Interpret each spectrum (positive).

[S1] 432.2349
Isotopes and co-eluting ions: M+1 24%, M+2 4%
105.068 100 C8H9+
106.072 5
111.041 5
114.058 4
119.047 5 C8H7O+
121.063 29 C8H9O+
122.066 8
129.052 10 C6H9O3+
148.067 3
-> Likely formula C24H30O6 ([M+NH4]+, ion C24H34NO6+). It comes off at 5.6 min. Collision energy 32.

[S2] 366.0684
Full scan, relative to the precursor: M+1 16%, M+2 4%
122.058 23 C7H8NO+
123.061 5
137.045 2
138.052 2
143.067 2
152.068 29 C8H10NO2+
153.071 2
156.071 2
182.025 1 C8H8NO2S+ (C8H6F2N2O lost)
185.049 1
215.005 1
216.013 6
224.060 2
229.023 3
284.044 1
290.065 3
293.067 4
299.072 2
304.051 1
307.085 4 C15H13F2N2O3+ (CHNS lost)
308.093 1
318.066 4 C15H10F2N3O3+ (CH4S lost)
333.031 5
334.038 2
335.050 4 C15H11F2N3O2S+•
336.019 8 C14H8F2N3O3S+ (C2H6 lost)
351.044 3
366.067 100 C16H14F2N3O3S+ precursor
-> Composition C16H14F2N3O3S+; not identified further. Class: Benzimidazoles. It comes off at 5.6 min. Collision energy 27.
Possible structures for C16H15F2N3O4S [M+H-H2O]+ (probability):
- Pantoprazole, COc1ccnc(CS(=O)c2nc3cc(OC(F)F)ccc3[nH]2)c1OC (0.30)
- other (0.70)

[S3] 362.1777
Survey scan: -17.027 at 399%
101.058 7 C5H9O2+
111.042 52 C6H7O2+
111.078 5
113.057 9
128.070 15
155.068 100 C8H11O3+
156.072 13
173.079 83 C8H13O4+ (C8H15NO4 lost)
217.104 34 C10H17O5+ (C6H11NO3 lost)
345.150 20 C16H25O8+ (NH3 lost)
-> Composition C16H28NO8+; not identified further. Class: Carboxylic acids and derivatives. It comes off at 5.7 min. Collision energy 27.

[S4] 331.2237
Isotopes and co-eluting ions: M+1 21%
107.083 7
109.064 100 C7H9O+
116.106 11
119.086 5
123.079 21 C8H11O+
123.115 3
124.980 6
131.083 4
133.099 6 C10H13+ (C11H18O3 lost)
135.114 3
143.084 7 C11H11+ (C10H20O3 lost)
147.116 4
155.977 3
161.130 6 C12H17+ (C9H14O3 lost)
171.115 5 C13H15+ (C8H16O3 lost)
175.110 5 C12H15O+ (C9H16O2 lost)
177.125 4 C12H17O+ (C9H14O2 lost)
187.144 4
197.129 3
203.139 4 C14H19O+ (C7H12O2 lost)
252.176 3
253.191 7 C19H25+ (C2H6O3 lost)
255.171 3
269.200 4
295.203 7 C21H27O+ (2 H2O lost)
313.212 6 C21H29O2+ (H2O lost)
331.224 17 C21H31O3+ precursor
-> Composition C21H31O3+; not identified further. Class: Steroids and steroid derivatives. It comes off at 5.8 min. Collision energy 24.

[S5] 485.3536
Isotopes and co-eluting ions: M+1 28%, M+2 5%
102.090 100 C5H12NO+
103.092 4
123.114 14
128.105 5 C7H14NO+
184.167 17 C11H22NO+
202.106 5 C9H16NO4+
302.194 4
-> Likely formula C26H48N2O6 ([M+H]+, ion C26H49N2O6+). It comes off at 5.8 min. Collision energy 36.
Possible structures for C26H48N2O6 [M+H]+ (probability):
- CC1(C)CC(OC(=O)CCC(=O)OC2CC(C)(C)N(CCO)C(C)(C)C2)CC(C)(C)N1CCO (0.58)
- CCON1C(C)(C)CC(OC(=O)CCC(=O)OC2CC(C)(C)N(OCC)C(C)(C)C2)CC1(C)C (0.04)
- other (0.38)

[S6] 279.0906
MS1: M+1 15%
201.044 60 C12H10OP+ (C6H6 lost)
202.047 3
279.090 100 C18H16OP+ precursor
-> Likely formula C18H15OP ([M+H]+, ion C18H16OP+). It comes off at 5.9 min. Collision energy 20.

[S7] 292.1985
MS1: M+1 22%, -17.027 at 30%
102.090 4 C5H12NO+ (C11H14N2O lost)
103.038 4
108.050 2
109.012 2
109.063 3 C7H9O+ (C9H17N3O lost)
125.069 37 C6H9N2O+ (C10H17NO lost)
126.036 2
126.053 12 C6H8NO2+ (C10H18N2 lost)
127.050 3
170.094 29
173.104 2
184.109 19 C13H14N+ (C3H12N2O2 lost)
191.115 7 C11H15N2O+ (C5H11NO lost)
202.095 2
207.130 2
208.141 10 C11H18N3O+ (C5H8O lost)
209.126 40 C11H17N2O2+ (C5H9N lost)
210.129 6
211.111 3
212.102 8
218.126 34 C12H16N3O+ (C4H10O lost)
219.109 3 C12H15N2O2+ (C4H11N lost)
219.130 3
220.121 2
234.080 2
274.187 5 C16H24N3O+ (H2O lost)
275.170 2
292.198 100 C16H26N3O2+ precursor
-> Composition C16H26N3O2+; not identified further. May be an in-source fragment. It comes off at 5.9 min. Collision energy 21.

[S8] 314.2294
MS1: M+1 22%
102.090 52 C5H12NO+
105.068 42 C8H9+
109.063 50 C7H9O+
111.077 21
119.083 36 C9H11+ (C8H21NO4 lost)
121.062 15
123.078 24 C8H11O+ (C9H21NO3 lost)
131.083 20
144.101 100 C7H14NO2+ (C10H18O2 lost)
153.125 15 C10H17O+ (C7H15NO3 lost)
155.142 32
157.100 20 C12H13+ (C5H19NO4 lost)
163.110 22 C11H15O+ (C6H17NO3 lost)
164.823 16
171.114 20 C13H15+ (C4H17NO4 lost)
177.125 32
185.130 16 C14H17+ (C3H15NO4 lost)
197.131 16 C15H17+ (C2H15NO4 lost)
213.125 20
253.191 19
255.156 26 C14H23O4+ (C3H9N lost)
257.171 69 C14H25O4+ (C3H7N lost)
269.184 22
270.191 17
271.202 20
275.084 18
295.067 16
314.230 61 C17H32NO4+ precursor
-> Ion formula probably C17H32NO4+. It comes off at 6.0 min. Collision energy 23.

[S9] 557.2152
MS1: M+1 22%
101.058 8 C5H9O2+
111.042 54 C6H7O2+
111.080 13 C7H11O+
155.068 53 C8H11O3+
163.070 9
169.044 19 C6H10NaO4+
173.078 37 C8H13O4+
174.080 12
175.074 16 C11H11O2+
182.186 9
183.098 11 C8H16NaO3+
195.059 22
213.070 79 C8H14NaO5+
217.103 37 C8H18NaO5+
239.085 19 C10H16NaO5+
279.089 10
341.117 100 C14H22NaO8+
344.118 11
367.130 58 C16H24NaO8+ (C8H14O5 lost)
372.094 8
385.112 17
385.142 72 C16H26NaO9+ (C8H12O4 lost)
411.157 39 C18H28NaO9+ (C6H10O4 lost)
537.261 17
539.271 9
555.274 22
555.300 13
557.212 36 C24H38NaO13+ precursor
-> Likely formula C24H38O13 ([M+Na]+, ion C24H38NaO13+). It comes off at 6.0 min. Collision energy 42.
Possible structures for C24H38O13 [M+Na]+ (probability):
- O=C(O)CCCCC(=O)OCCOC(=O)CCCCC(=O)OCCOC(=O)CCCCC(=O)OCCO (in silico) (0.17)
- other (0.83)

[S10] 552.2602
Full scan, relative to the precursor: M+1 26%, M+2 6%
101.058 17 C5H9O2+
103.019 17
111.042 41 C6H7O2+
127.074 9 C7H11O2+
155.068 93 C8H11O3+
156.072 5
173.079 100 C8H13O4+
199.092 4
217.104 54 C10H17O5+
345.151 7 C16H25O8+
-> Likely formula C24H38O13 ([M+NH4]+, ion C24H42NO13+). Class: Carboxylic acids and derivatives. It comes off at 6.1 min. Collision energy 42.
Possible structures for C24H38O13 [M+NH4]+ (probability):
- O=C(O)CCCCC(=O)OCCOC(=O)CCCCC(=O)OCCOC(=O)CCCCC(=O)OCCO (in silico) (0.08)
- O=C(O)CCCCC(=O)OCCOCCOC(=O)CCCCC(=O)OCCOC(=O)CCCCC(=O)O (in silico) (0.03)
- other (0.89)

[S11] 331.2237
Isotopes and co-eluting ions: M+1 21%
109.064 100 C7H9O+
110.066 6
119.085 5 C9H11+
121.100 3 C9H13+
123.078 4 C8H11O+
127.073 3
137.094 4 C9H13O+ (C12H18O2 lost)
145.099 5 C11H13+ (C10H18O3 lost)
149.093 3 C10H13O+ (C11H18O2 lost)
157.099 6 C12H13+ (C9H18O3 lost)
159.114 6
161.130 4 C12H17+ (C9H14O3 lost)
163.109 6 C11H15O+ (C10H16O2 lost)
171.116 5 C13H15+ (C8H16O3 lost)
173.130 4 C13H17+ (C8H14O3 lost)
185.129 5
189.160 5
199.144 4
217.155 5 C15H21O+ (C6H10O2 lost)
253.194 7
255.172 3 C18H23O+ (C3H8O2 lost)
269.185 5
271.202 4 C19H27O+ (C2H4O2 lost)
295.203 6 C21H27O+ (2 H2O lost)
313.213 7 C21H29O2+ (H2O lost)
331.223 15 C21H31O3+ precursor
-> Tentative: hydroxyprogesterone (C21H30O3, [M+H]+), CC(=O)C1(O)CCC2C3CCC4=CC(=O)CCC4(C)C3CCC21C, or a close isomer. The isomer 17alpha-hydroxyprogesterone (CC(=O)C1(O)CCC2C3CC=C4CC(=O)CCC4(C)C3CCC21C) fits about as well. (Steroids and steroid derivatives). It comes off at 6.1 min. Collision energy 24.

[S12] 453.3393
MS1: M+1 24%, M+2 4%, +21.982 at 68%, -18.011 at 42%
102.090 3
113.105 26
114.090 100 C6H12NO+
131.114 3
132.101 11 C6H14NO2+
164.140 4 C11H18N+
180.099 3
208.177 9
209.162 61 C12H21N2O+
210.164 8
226.189 31 C12H24N3O+
227.173 29 C12H23N2O2+
228.156 28 C12H22NO3+
229.158 4
321.258 7
322.244 40 C18H32N3O2+ (C6H13NO2 lost)
323.247 8
339.270 8 C18H35N4O2+ (C6H10O2 lost)
340.261 8 C23H34NO+ (CH11N3O3 lost)
414.204 3
415.201 4
416.202 4
435.325 18 C24H43N4O3+ (H2O lost)
436.327 9
451.243 10
453.338 25 C24H45N4O4+ precursor
-> Composition C24H45N4O4+; not identified further. Class: Lactams. It comes off at 6.1 min. Collision energy 33.8.

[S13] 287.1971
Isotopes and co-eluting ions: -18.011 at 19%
105.069 4 C8H9+ (C11H18O2 lost)
107.047 4
109.063 100 C7H9O+ (C12H18O lost)
110.067 11
111.041 4
117.068 3
119.084 6 C9H11+ (C10H16O2 lost)
123.078 24
135.043 10 C8H7O2+ (C11H20 lost)
135.113 4
143.046 4
145.101 5
147.113 4
159.114 12 C12H15+ (C7H12O2 lost)
161.132 4
163.110 4 C11H15O+ (C8H12O lost)
166.998 7
173.130 14 C13H17+ (C6H10O2 lost)
185.009 8
185.130 11 C14H17+ (C5H10O2 lost)
187.143 4
197.090 5
229.035 14
251.177 8 C19H23+ (2 H2O lost)
253.189 10
269.194 3
271.205 4
287.196 33 C19H27O2+ precursor
-> Composition C19H27O2+; not identified further. Class: Steroids and steroid derivatives. It comes off at 6.2 min. Collision energy 21.
Possible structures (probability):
- 11beta,17beta-dihydroxyandrost-4-ene-3-one, CC12CCC(=O)C=C1CCC1C2C(O)CC2(C)C(O)CCC12 as [M+H-H2O]+ (0.10)
- 4-Androstene-3,17-dione, CC12CCC3C(CCC4=CC(=O)CCC43C)C1CCC2=O as [M+H]+ (0.07)
- 15-Hydroxytestosterone, CC12CCC(=O)C=C1CCC1C2CCC2(C)C(O)CC(O)C12 as [M+H-H2O]+ (0.07)
- other (0.76)

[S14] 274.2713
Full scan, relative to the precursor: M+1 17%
101.019 1
102.090 5 C5H12NO+ (C11H24O lost)
106.084 17 C4H12NO2+ (C12H24 lost)
106.108 1
107.086 1
110.066 1
121.065 2
121.100 1 C9H13+ (C7H23NO2 lost)
135.043 2
147.115 2
147.125 1
179.142 1
183.075 6
183.112 2
187.016 1
187.144 1
192.098 1
199.142 3
208.102 1
212.236 1 C14H30N+ (C2H6O2 lost)
219.109 1
230.069 1
230.243 2
231.110 2
233.183 3
256.261 10 C16H34NO+ (H2O lost)
257.159 2
274.270 100 C16H36NO2+ precursor
-> Composition C16H36NO2+; not identified further. It comes off at 6.2 min. Collision energy 19.
Possible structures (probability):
- Palmitic acid, CCCCCCCCCCCCCCCC(=O)O as [M+NH4]+ (0.30)
- Lauryldiethanolamine, CCCCCCCCCCCCN(CCO)CCO as [M+H]+ (0.14)
- other (0.56)

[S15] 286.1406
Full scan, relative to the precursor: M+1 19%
109.063 6 C7H9O+ (C10H11NO2 lost)
112.076 6
115.053 12 C9H7+ (C8H13NO3 lost)
135.042 37 C8H7O2+ (C9H13NO lost)
135.113 5
143.046 9
153.110 3
171.042 14 C11H7O2+ (C6H13NO lost)
173.058 13 C11H9O2+ (C6H11NO lost)
185.010 3
201.052 100 C12H9O3+ (C5H11N lost)
202.056 11
270.230 3
286.142 18 C17H20NO3+ precursor
-> Composition C17H20NO3+; not identified further. Class: Benzodioxoles. It comes off at 6.4 min. Collision energy 20.

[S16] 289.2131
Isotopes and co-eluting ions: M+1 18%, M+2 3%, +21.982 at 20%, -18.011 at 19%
102.090 12
106.084 99
107.083 16
109.064 100 C7H9O+ (C12H20O lost)
109.103 12
117.071 7
121.100 15 C9H13+ (C10H16O2 lost)
123.078 11 C8H11O+ (C11H18O lost)
133.100 9 C10H13+ (C9H16O2 lost)
135.043 8 C8H7O2+ (C11H22 lost)
138.087 11
159.117 13
161.127 10
175.146 18 C13H19+ (C6H10O2 lost)
187.145 11 C14H19+ (C5H10O2 lost)
189.161 27 C14H21+ (C5H8O2 lost)
197.095 10
197.130 9
200.150 10
211.142 18
213.161 7 C16H21+ (C3H8O2 lost)
214.103 10
242.244 28
244.166 7
249.183 24 C16H25O2+ (C3H4 lost)
253.191 41 C19H25+ (2 H2O lost)
271.202 16 C19H27O+ (H2O lost)
289.213 47 C19H29O2+ precursor
-> Composition C19H29O2+; not identified further. It comes off at 6.5 min. Collision energy 21.

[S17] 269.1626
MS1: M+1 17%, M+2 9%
145.100 3
148.074 100 C9H10NO+ from *C(=O)c1ccc(N(C)C)cc1
269.163 24 C17H21N2O+ precursor
-> Michler`s ketone, CN(C)c1ccc(C(=O)c2ccc(N(C)C)cc2)cc1; C17H20N2O, [M+H]+. No standard was run. Class: Benzene and substituted derivatives. It comes off at 6.5 min. Collision energy 19.
Possible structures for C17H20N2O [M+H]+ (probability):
- Michler`s ketone, CN(C)c1ccc(C(=O)c2ccc(N(C)C)cc2)cc1 (0.91)
- other (0.09)

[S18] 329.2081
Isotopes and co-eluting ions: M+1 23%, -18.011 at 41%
105.067 4
109.063 100 C7H9O+
117.068 4
123.079 19 C8H11O+
133.100 5 C10H13+ (C11H16O3 lost)
143.084 4 C11H11+ (C10H18O3 lost)
145.099 14 C11H13+ (C10H16O3 lost)
157.099 4 C12H13+ (C9H16O3 lost)
159.115 7 C12H15+ (C9H14O3 lost)
161.129 7
163.109 3
169.098 8
171.114 4 C13H15+ (C8H14O3 lost)
173.130 9 C13H17+ (C8H12O3 lost)
175.016 5
175.147 5 C13H19+ (C8H10O3 lost)
187.145 4 C14H19+ (C7H10O3 lost)
199.145 5 C15H19+ (C6H10O3 lost)
209.129 4 C16H17+ (C5H12O3 lost)
223.145 3
225.161 3
251.172 4
253.193 3
269.189 9
271.204 4 C19H27O+ (C2H2O2 lost)
295.200 4
313.215 6
329.209 4 C21H29O3+ precursor
-> Likely formula C21H28O3 ([M+H]+, ion C21H29O3+). Class: Steroids and steroid derivatives. It comes off at 6.6 min. Collision energy 24.
Possible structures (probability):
- CC(=O)C12OC1CC1C3CCC4=CC(=O)CCC4(C)C3CCC12C as [M+H]+ (0.22)
- CC12CCC(=O)C=C1CCC1C2CCC2(C)C1CCC21OCC1=O as [M+H]+ (0.12)
- CC(=O)C1(OO)CCC2C3CCC4=CC(=O)CCC4(C)C3CCC21C as [M+H-H2O]+ (0.06)
- 21-Hydroxypregna-4,16-diene-3,20-dione, CC12CCC(=O)C=C1CCC1C2CCC2(C)C(C(=O)CO)=CCC12 as [M+H]+ (0.05)
- other (0.55)

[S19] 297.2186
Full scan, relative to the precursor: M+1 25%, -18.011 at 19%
105.069 22 C8H9+ (C13H20O lost)
107.083 21
109.063 19 C7H9O+ (C14H20 lost)
109.100 26 C8H13+ (C13H16O lost)
119.083 27 C9H11+ (C12H18O lost)
121.100 30 C9H13+ (C12H16O lost)
131.085 28 C10H11+ (C11H18O lost)
133.064 12 C9H9O+ (C12H20 lost)
133.099 38 C10H13+ (C11H16O lost)
143.083 17 C11H11+ (C10H18O lost)
145.099 29 C11H13+ (C10H16O lost)
147.043 12
157.100 21 C12H13+ (C9H16O lost)
159.114 21 C12H15+ (C9H14O lost)
161.130 11 C12H17+ (C9H12O lost)
171.114 21 C13H15+ (C8H14O lost)
173.130 41 C13H17+ (C8H12O lost)
175.108 18
175.146 13 C13H19+ (C8H10O lost)
183.116 13 C14H15+ (C7H14O lost)
185.130 33 C14H17+ (C7H12O lost)
187.145 26 C14H19+ (C7H10O lost)
189.126 14 C13H17O+ (C8H12 lost)
211.146 15 C16H19+ (C5H10O lost)
227.175 13
239.175 27 C18H23+ (C3H6O lost)
279.206 41 C21H27+ (H2O lost)
297.219 100 C21H29O+ precursor
-> Composition C21H29O+; not identified further. It comes off at 6.7 min. Collision energy 21.
Possible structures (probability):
- 16-Dehydropregnenolone, CC(=O)C1=CCC2C3CC=C4CC(O)CCC4(C)C3CCC12C as [M+H-H2O]+ (0.26)
- C#CC1CCC2(C)C(=CCC3C4CCC(=O)C4(C)CCC32)C1 as [M+H]+ (0.04)
- CC=C1CCC2C3CC=C4C=CCCC4(C)C3C(=O)CC12C as [M+H]+ (0.03)
- other (0.67)

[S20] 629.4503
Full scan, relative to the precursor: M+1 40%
109.064 100 C7H9O+
123.078 5 C8H11O+
151.111 3
155.083 5
159.117 5
177.125 7 C12H17O+
187.144 4
228.840 4
279.210 7
297.217 15 C21H29O+
315.227 49 C21H31O2+
-> Composition C42H61O4+; not identified further. It comes off at 6.8 min. Collision energy 48.
Possible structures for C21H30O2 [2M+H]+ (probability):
- progesterone, CC(=O)C1CCC2C3CCC4=CC(=O)CCC4(C)C3CCC12C (0.30)
- CC(=O)C1CCC2C1CCC1(C)C2CCC2=CC(=O)CCC21C (0.10)
- CC1OC12CCC1C3CCC4=CC(=O)CCC4(C)C3CCC12C (0.06)
- C=C1CCC(O)CC1=CC=C1CCCC2(C)C(C(C)=O)CCC12 (0.06)
- CC(=O)C1CCC2C3CCC4=CCC(=O)CC4(C)C3CCC12C (0.04)
- other (0.44)

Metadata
Organism: Homo sapiens
Mass spectrometer: Agilent 6550 QTOF
Method: RPLC positive mode
Material: follicular fluid
This injection: sample source: Follicular fluid; fertility status: Control
Project: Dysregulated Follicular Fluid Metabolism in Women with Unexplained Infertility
